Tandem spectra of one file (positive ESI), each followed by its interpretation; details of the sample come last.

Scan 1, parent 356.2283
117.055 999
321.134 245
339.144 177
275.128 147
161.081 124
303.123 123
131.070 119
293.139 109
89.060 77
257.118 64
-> Ion C15H34NO8+, likely [M+NH4]+ of C15H30O8; structure open. Estimated probability 0.99. Observed at 4.9 min.
Assigned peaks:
  89.060: C4H9O2+
  117.055: C5H9O3+
  131.070: C6H11O3+
  161.081: C7H13O4+
Candidates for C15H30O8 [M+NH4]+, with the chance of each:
  CCOCCOCCOCCOCCOCCOCC(=O)OC: 0.18
  something else: 0.82

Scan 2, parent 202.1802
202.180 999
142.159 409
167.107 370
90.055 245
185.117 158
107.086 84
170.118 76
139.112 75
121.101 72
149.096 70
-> Ion C11H24NO2+, likely [M+H]+ of C11H23NO2; structure open. Likely class: Carboxylic acids and derivatives. Estimated probability 0.98. Observed at 4.9 min.
Assigned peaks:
  90.055: C3H8NO2+
  107.086: C8H11+ loss of C3H13NO2
  121.101: C9H13+ loss of C2H11NO2
  139.112: C9H15O+ loss of C2H9NO
  142.159: C9H20N+ loss of C2H4O2
  202.180: C11H24NO2+ precursor
Candidates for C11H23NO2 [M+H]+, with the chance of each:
  CCCCCC(CC)NC(C)C(=O)O: 0.10
  something else: 0.90

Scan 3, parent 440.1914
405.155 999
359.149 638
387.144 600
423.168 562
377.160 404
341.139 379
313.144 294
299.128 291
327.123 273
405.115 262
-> Ion C21H30NO9+, likely [M+NH4]+ of C21H26O9; structure open. Estimated probability 0.96. Observed at 4.9 min.
Assigned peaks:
  299.128: C18H19O4+
  313.144: C19H21O4+
  327.123: C19H19O5+
  341.139: C20H21O5+ loss of CH9NO4
  359.149: C20H23O6+ loss of CH7NO3
  377.160: C20H25O7+ loss of CH5NO2
  387.144: C21H23O7+ loss of 2 H2O + NH3
  405.155: C21H25O8+ loss of H2O + NH3

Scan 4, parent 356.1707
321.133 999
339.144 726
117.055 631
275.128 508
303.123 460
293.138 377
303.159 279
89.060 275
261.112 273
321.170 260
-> The ion is C17H26NO7+. Estimated probability 1.00. Observed at 4.9 min.
Assigned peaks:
  89.060: C4H9O2+
  117.055: C5H9O3+
  261.112: C15H17O4+ loss of C2H9NO3
  275.128: C16H19O4+ loss of CH7NO3
  293.138: C16H21O5+ loss of CH5NO2
  303.123: C17H19O5+ loss of 2 H2O + NH3
  321.133: C17H21O6+ loss of H2O + NH3
  339.144: C17H23O7+ loss of NH3

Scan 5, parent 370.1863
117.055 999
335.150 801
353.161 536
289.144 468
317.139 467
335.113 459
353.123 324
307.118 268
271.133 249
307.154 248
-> Ion C18H28NO7+, likely [M+NH4]+ of C18H24O7; structure open. Estimated probability 0.98. Observed at 4.9 min.
Assigned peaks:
  117.055: C5H9O3+
  271.133: C17H19O3+ loss of CH9NO4
  289.144: C17H21O4+ loss of CH7NO3
  307.118: C16H19O6+ loss of C2H9NO
  307.154: C17H23O5+ loss of CH5NO2
  317.139: C18H21O5+ loss of 2 H2O + NH3
  335.150: C18H23O6+ loss of H2O + NH3
  353.161: C18H25O7+ loss of NH3

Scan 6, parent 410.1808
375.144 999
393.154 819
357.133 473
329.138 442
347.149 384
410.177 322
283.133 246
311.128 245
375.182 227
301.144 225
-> The ion is C20H28NO8+. Estimated probability 1.00. Observed at 4.9 min.
Assigned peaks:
  283.133: C18H19O3+
  301.144: C18H21O4+
  311.128: C19H19O4+ loss of CH9NO4
  329.138: C19H21O5+ loss of CH7NO3
  347.149: C19H23O6+ loss of CH5NO2
  357.133: C20H21O6+ loss of 2 H2O + NH3
  375.144: C20H23O7+ loss of H2O + NH3
  393.154: C20H25O8+ loss of NH3
  410.177: C20H28NO8+ precursor

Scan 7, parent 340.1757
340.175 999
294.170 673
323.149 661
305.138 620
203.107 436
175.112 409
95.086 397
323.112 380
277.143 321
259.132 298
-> The ion is C17H26NO6+. Estimated probability 1.00. Observed at 5.0 min.
Assigned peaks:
  95.086: C7H11+
  175.112: C12H15O+
  203.107: C13H15O2+
  259.132: C16H19O3+ loss of CH7NO3
  277.143: C16H21O4+ loss of CH5NO2
  294.170: C16H24NO4+ loss of CH2O2
  323.149: C17H23O6+ loss of NH3
  340.175: C17H26NO6+ precursor

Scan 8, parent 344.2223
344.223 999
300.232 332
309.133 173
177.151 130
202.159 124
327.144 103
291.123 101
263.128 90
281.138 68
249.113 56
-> The ion is C21H30NO3+. Estimated probability 0.94. Observed at 5.0 min.
Assigned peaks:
  177.151: C12H19N+•
  202.159: C14H20N+
  300.232: C20H30NO+ loss of CO2
  344.223: C21H30NO3+ precursor

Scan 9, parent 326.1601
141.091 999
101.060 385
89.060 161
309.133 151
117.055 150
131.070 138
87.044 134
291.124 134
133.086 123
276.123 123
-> The ion is C16H24NO6+. Estimated probability 1.00. Observed at 5.0 min.
Assigned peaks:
  87.044: C4H7O2+
  89.060: C4H9O2+
  101.060: C5H9O2+
  117.055: C5H9O3+
  131.070: C6H11O3+
  141.091: C8H13O2+
  276.123: C15H18NO4+ loss of CH6O2
  309.133: C16H21O6+ loss of NH3

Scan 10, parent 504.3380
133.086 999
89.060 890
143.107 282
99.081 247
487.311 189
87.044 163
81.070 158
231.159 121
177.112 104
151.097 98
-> Ion C22H50NO11+, likely [M+NH4]+ of C22H46O11; structure open. Likely class: Organooxygen compounds. Estimated probability 0.97. Observed at 5.0 min.
Assigned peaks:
  81.070: C6H9+
  87.044: C4H7O2+
  89.060: C4H9O2+
  99.081: C6H11O+
  143.107: C8H15O2+
  151.097: C6H15O4+
  177.112: C8H17O4+
  231.159: C12H23O4+
  487.311: C22H47O11+ loss of NH3

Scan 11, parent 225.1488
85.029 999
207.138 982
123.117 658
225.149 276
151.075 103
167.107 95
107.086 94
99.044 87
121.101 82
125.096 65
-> Ion C13H21O3+, likely [M+H]+ of C13H20O3; structure open. Estimated probability 0.96. Observed at 5.1 min.
Assigned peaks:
  85.029: C4H5O2+
  99.044: C5H7O2+
  107.086: C8H11+
  121.101: C9H13+
  123.117: C9H15+
  125.096: C8H13O+
  151.075: C9H11O2+ loss of C4H10O
  167.107: C10H15O2+ loss of C3H6O
  207.138: C13H19O2+ loss of H2O
  225.149: C13H21O3+ precursor

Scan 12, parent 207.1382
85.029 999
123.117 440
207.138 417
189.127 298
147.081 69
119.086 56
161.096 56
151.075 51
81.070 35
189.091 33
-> The ion is C13H19O2+. Estimated probability 1.00. Observed at 5.1 min.
Assigned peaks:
  85.029: C4H5O2+
  119.086: C9H11+ loss of C4H8O2
  123.117: C9H15+ loss of C4H4O2
  147.081: C10H11O+ loss of C3H8O
  151.075: C9H11O2+ loss of C4H8
  161.096: C11H13O+ loss of C2H6O
  189.127: C13H17O+ loss of H2O
  207.138: C13H19O2+ precursor

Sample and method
Source given for the study: Ocean Environmental Samples
MS platform: Q Exactive
Method: Q Exactive
Study: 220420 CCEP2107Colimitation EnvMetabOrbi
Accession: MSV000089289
